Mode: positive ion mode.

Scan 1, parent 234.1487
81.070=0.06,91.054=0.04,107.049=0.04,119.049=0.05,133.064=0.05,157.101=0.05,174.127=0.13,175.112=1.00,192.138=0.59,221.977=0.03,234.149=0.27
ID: Fragments: 192.138 C12H18NO+, 175.112 C12H15O+, 174.127 C12H16N+. Composition C14H20NO2+; not identified further. Confidence 1.00. Retention time: 2.5 min.

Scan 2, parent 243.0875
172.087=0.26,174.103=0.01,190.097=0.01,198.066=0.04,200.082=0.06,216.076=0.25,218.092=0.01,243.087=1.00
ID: Losses: CHN (hydrogen cyanide) to 216.076. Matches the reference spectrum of lumichrome. Formula C12H10N4O2, ion [M+H]+, structure Cc1cc2nc3[nH]c(=O)[nH]c(=O)c3nc2cc1C. (Organoheterocyclic compounds / Pteridines and derivatives). Retention time: 2.5 min.

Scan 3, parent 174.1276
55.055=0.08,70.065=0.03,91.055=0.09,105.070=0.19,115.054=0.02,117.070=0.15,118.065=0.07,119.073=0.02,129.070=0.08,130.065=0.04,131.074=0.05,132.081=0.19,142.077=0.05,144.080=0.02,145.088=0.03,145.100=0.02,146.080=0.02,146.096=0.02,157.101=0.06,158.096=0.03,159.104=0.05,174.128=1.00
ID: Peaks explained: 132.081 C9H10N+, 129.070 C10H9+, 117.070 C9H9+, 105.070 C8H9+, 91.055 C7H7+, 55.055 C4H7+. Composition C12H16N+; not identified further. Confidence 1.00. Retention time: 2.5 min.

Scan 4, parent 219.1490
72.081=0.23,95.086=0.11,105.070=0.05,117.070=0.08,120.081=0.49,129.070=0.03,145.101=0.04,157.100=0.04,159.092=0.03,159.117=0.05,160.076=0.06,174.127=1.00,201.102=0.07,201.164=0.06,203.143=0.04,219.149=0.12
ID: Assigned ions: 174.127 C12H16N+, 120.081 C8H10N+, 95.086 C7H11+, 72.081 C4H10N+. Composition C13H19N2O+; not identified further. Class: Carboxylic acids and derivatives. Confidence 1.00. Retention time: 2.5 min.
Structure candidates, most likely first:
- 3-benzyl-6,6-dimethylpiperazin-2-one, CC1(C)CNC(Cc2ccccc2)C(=O)N1 as [M+H]+ 14%
- 2-[(2-hydroxy-2-phenylethyl)amino]-3-methylbutanamide, CC(C)C(NCC(O)c1ccccc1)C(N)=O as [M+H-H2O]+ 4%
- none of these 82%

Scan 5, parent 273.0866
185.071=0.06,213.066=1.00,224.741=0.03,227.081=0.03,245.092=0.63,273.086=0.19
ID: Fragment formulas: 245.092 C13H13N2O3+, 213.066 C12H9N2O2+, 185.071 C11H9N2O+. C14H13N2O4+; most likely C14H12N2O4 as [M+H]+. No structure assigned. Confidence 0.78. Retention time: 2.5 min.
Structure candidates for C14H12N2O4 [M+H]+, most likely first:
- COC(=O)C1Cc2c[nH]c3cccc(c23)C(=O)C(=O)N1 12%
- none of these 88%

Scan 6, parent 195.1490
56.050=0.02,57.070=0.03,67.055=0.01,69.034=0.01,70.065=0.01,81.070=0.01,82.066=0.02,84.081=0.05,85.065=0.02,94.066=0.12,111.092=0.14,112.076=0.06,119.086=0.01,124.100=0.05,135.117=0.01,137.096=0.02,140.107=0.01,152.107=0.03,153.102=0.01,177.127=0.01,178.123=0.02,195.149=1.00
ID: Fragment formulas: 112.076 C6H10NO+, 111.092 C6H11N2+, 94.066 C6H8N+. Composition C11H19N2O+; not identified further. Confidence 0.99. Retention time: 2.6 min.

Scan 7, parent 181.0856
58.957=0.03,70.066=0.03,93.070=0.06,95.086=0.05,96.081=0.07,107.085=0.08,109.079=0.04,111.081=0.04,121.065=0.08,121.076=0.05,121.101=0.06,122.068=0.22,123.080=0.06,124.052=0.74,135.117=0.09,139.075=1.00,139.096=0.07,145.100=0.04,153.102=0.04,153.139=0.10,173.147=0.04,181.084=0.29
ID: Fragment formulas: 139.075 C8H11O2+, 123.080 C8H11O+, 121.065 C8H9O+, 107.085 C8H11+, 95.086 C7H11+, 93.070 C7H9+. C10H13O3+; most likely C10H12O3 as [M+H]+. No structure assigned. Confidence 0.91. Retention time: 2.6 min.
Structure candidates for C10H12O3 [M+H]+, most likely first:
- COc1ccc(C(C)=O)cc1OC 28%
- 3',5'-Dimethoxyacetophenone, COc1cc(OC)cc(C(C)=O)c1 15%
- none of these 57%

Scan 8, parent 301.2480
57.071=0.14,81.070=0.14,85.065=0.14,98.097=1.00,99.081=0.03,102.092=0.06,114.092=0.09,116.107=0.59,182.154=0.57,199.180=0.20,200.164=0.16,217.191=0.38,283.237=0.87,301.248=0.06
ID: Assigned ions: 283.237 C16H31N2O2+, 217.191 C11H25N2O2+, 199.180 C11H23N2O+, 182.154 C11H20NO+, 116.107 C6H14NO+, 98.097 C6H12N+. Composition C16H33N2O3+; not identified further. Confidence 1.00. Retention time: 2.6 min.

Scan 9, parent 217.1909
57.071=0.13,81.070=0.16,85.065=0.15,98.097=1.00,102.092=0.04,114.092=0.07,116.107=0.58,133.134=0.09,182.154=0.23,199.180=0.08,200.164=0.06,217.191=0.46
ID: Main product ions: 182.154 C11H20NO+, 116.107 C6H14NO+, 98.097 C6H12N+, 81.070 C6H9+. Composition C11H25N2O2+; not identified further. Confidence 1.00. Co-elutes with scan 8, which gives this ion as a fragment: possibly formed in the source. Retention time: 2.6 min.

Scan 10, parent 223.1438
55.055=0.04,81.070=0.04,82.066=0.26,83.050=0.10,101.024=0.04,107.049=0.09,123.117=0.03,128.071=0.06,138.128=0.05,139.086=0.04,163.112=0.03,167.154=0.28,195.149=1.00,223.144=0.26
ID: Fragment formulas: 195.149 C11H19N2O+, 167.154 C10H19N2+. Composition C12H19N2O2+; not identified further. Class: Carboxylic acids and derivatives. Confidence 1.00. Retention time: 2.6 min.

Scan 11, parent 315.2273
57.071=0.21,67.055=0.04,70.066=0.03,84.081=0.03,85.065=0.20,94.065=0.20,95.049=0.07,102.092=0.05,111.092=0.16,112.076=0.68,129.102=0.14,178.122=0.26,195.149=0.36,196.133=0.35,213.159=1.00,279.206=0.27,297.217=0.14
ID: Fragments: 213.159 C11H21N2O2+, 112.076 C6H10NO+. C16H31N2O4+; most likely C16H30N2O4 as [M+H]+. No structure assigned. Confidence 0.98. Retention time: 2.6 min.
Structure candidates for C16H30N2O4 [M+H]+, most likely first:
- CC(C)CC(=O)NCC1CCC(NC(=O)CC(C)C)C(O)O1 15%
- none of these 85%

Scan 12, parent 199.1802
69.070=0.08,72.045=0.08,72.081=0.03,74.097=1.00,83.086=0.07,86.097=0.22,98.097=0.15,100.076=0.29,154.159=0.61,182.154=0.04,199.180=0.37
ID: Composition C11H23N2O+; not identified further. May be an in-source fragment. Confidence 0.98. Retention time: 2.6 min.

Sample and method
Source: Streptomyces sp.
Acquired on: Q Exactive HF
Dataset: Tuebingen Natural Product discover Class
MassIVE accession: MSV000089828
